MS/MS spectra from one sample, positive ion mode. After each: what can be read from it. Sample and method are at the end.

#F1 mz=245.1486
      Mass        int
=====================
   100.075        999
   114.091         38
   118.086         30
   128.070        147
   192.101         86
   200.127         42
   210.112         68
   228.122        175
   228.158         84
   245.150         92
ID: Ion C11H21N2O4+, likely [M+H]+ of C11H20N2O4; structure open. (p = 0.77). Retention 1.9 min.
Peak assignments: 100.075 C5H10NO+; 128.070 C6H10NO2+; 192.101 C11H14NO2+ loss of 2 H2O + NH3; 200.127 C10H18NO3+ loss of CH3NO; 210.112 C11H16NO3+ loss of H2O + NH3; 228.122 C11H18NO4+ loss of NH3; 245.150 C11H21N2O4+ precursor

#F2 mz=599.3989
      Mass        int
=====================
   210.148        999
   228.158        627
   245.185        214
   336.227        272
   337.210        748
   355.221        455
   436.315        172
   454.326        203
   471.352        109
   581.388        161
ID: Ion C30H55N4O8+, likely [M+H]+ of C30H54N4O8; structure open. (p = 0.98). Retention 4.7 min.
Ranked candidates for C30H54N4O8 [M+H]+: O=C(O)CCCCC(=O)NCCCCCCNC(=O)CCCCC(=O)NCCCCCCNC(=O)CCCCC(=O)O (in silico): 10%; not listed: 90%
Peak assignments: 210.148 C12H20NO2+; 228.158 C12H22NO3+; 245.185 C12H25N2O3+; 336.227 C18H30N3O3+; 337.210 C18H29N2O4+; 355.221 C18H31N2O5+; 436.315 C24H42N3O4+; 454.326 C24H44N3O5+; 471.352 C24H47N4O5+; 581.388 C30H53N4O7+ loss of H2O

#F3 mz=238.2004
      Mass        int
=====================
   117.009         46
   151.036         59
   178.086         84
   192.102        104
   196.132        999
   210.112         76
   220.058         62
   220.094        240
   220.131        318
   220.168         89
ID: Unknown. Retention 3.1 min.

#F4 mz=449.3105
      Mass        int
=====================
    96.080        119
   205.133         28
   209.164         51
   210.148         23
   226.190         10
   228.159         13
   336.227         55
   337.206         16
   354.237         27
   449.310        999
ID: Tentative composition C24H41N4O4+. (p = 0.81). Retention 3.6 min.
Peak assignments: 96.080 C6H10N+; 205.133 C12H17N2O+; 209.164 C12H21N2O+; 210.148 C12H20NO2+; 226.190 C12H24N3O+; 228.159 C12H22NO3+; 336.227 C18H30N3O3+; 354.237 C18H32N3O4+ loss of C6H9N; 449.310 C24H41N4O4+ precursor

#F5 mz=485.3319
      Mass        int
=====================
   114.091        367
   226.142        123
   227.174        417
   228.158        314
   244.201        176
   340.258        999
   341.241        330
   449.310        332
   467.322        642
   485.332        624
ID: Ion C24H45N4O6+, likely [M+H]+ of C24H44N4O6; structure open. (p = 0.95). Retention 3.8 min.
Ranked candidates for C24H44N4O6 [M+H]+: NC(=O)CCCCCNC(=O)CCCCCNC(=O)CCCCCNC(=O)CCCCC(=O)O (in silico): 13%; not listed: 87%
Peak assignments: 114.091 C6H12NO+; 226.142 C12H20NO3+; 227.174 C12H23N2O2+; 228.158 C12H22NO3+; 244.201 C12H26N3O2+; 340.258 C18H34N3O3+; 341.241 C18H33N2O4+; 449.310 C24H41N4O4+ loss of 2 H2O; 467.322 C24H43N4O5+ loss of H2O; 485.332 C24H45N4O6+ precursor

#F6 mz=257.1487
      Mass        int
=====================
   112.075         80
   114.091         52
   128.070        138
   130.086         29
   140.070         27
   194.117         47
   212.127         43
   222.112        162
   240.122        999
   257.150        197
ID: The ion is C12H21N2O4+. (p = 0.99). Retention 1.9 min.
Peak assignments: 112.075 C6H10NO+; 114.091 C6H12NO+; 128.070 C6H10NO2+; 194.117 C11H16NO2+ loss of CH5NO2; 212.127 C11H18NO3+ loss of CH3NO; 222.112 C12H16NO3+ loss of H2O + NH3; 240.122 C12H18NO4+ loss of NH3; 257.150 C12H21N2O4+ precursor

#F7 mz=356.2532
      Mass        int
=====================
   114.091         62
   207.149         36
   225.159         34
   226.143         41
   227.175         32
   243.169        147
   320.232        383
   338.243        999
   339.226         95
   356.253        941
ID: Ion C18H34N3O4+, likely [M+H]+ of C18H33N3O4; structure open. (p = 0.73). Retention 2.8 min.
Peak assignments: 114.091 C6H12NO+; 226.143 C12H20NO3+; 243.169 C12H23N2O3+; 320.232 C18H30N3O2+ loss of 2 H2O; 338.243 C18H32N3O3+ loss of H2O; 339.226 C18H31N2O4+ loss of NH3; 356.253 C18H34N3O4+ precursor

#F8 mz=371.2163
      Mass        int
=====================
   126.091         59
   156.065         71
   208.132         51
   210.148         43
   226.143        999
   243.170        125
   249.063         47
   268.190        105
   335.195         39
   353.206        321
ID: Ion C18H31N2O6+, likely [M+H]+ of C18H30N2O6; structure open. (p = 0.84). Retention 3.7 min.
Peak assignments: 126.091 C7H12NO+; 156.065 C7H10NO3+; 208.132 C12H18NO2+; 210.148 C12H20NO2+; 226.143 C12H20NO3+; 243.170 C12H23N2O3+; 268.190 C15H26NO3+; 353.206 C18H29N2O5+ loss of H2O

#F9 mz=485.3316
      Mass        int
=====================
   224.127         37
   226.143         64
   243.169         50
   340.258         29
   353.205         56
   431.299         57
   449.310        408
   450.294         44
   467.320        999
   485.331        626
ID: Ion C24H45N4O6+, likely [M+H]+ of C24H44N4O6; structure open. (p = 0.95). Retention 3.1 min.
Peak assignments: 226.143 C12H20NO3+; 243.169 C12H23N2O3+; 353.205 C18H29N2O5+; 431.299 C24H39N4O3+ loss of 3 H2O; 449.310 C24H41N4O4+ loss of 2 H2O; 450.294 C24H40N3O5+ loss of H2O + NH3; 467.320 C24H43N4O5+ loss of H2O; 485.331 C24H45N4O6+ precursor

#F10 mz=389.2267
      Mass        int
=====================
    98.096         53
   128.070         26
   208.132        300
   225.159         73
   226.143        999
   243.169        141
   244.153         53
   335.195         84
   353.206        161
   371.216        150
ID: Ion C18H33N2O7+, likely [M+H]+ of C18H32N2O7; structure open. Likely class: Carboxylic acids and derivatives. (p = 0.86). Retention 3.0 min.
Peak assignments: 98.096 C6H12N+; 208.132 C12H18NO2+; 225.159 C12H21N2O2+; 226.143 C12H20NO3+; 243.169 C12H23N2O3+; 244.153 C12H22NO4+; 335.195 C18H27N2O4+ loss of 3 H2O; 353.206 C18H29N2O5+ loss of 2 H2O; 371.216 C18H31N2O6+ loss of H2O

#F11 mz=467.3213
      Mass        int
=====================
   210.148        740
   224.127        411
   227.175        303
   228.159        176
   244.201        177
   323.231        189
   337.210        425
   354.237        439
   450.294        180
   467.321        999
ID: The ion is C24H43N4O5+. (p = 0.97) Possibly an in-source product of F5. Retention 3.8 min.
Peak assignments: 210.148 C12H20NO2+; 224.127 C12H18NO3+; 227.175 C12H23N2O2+; 228.159 C12H22NO3+; 244.201 C12H26N3O2+; 323.231 C18H31N2O3+; 337.210 C18H29N2O4+; 354.237 C18H32N3O4+; 450.294 C24H40N3O5+ loss of NH3; 467.321 C24H43N4O5+ precursor

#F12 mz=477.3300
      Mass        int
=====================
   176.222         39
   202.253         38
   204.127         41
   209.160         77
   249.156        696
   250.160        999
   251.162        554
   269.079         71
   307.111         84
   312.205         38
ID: Not annotated. Retention 2.6 min.

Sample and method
Source given for the study: environmental samples
MS platform: LTQ Orbitrap Elite
Sample metadata: material: sea spray aerosol on filter
Dataset: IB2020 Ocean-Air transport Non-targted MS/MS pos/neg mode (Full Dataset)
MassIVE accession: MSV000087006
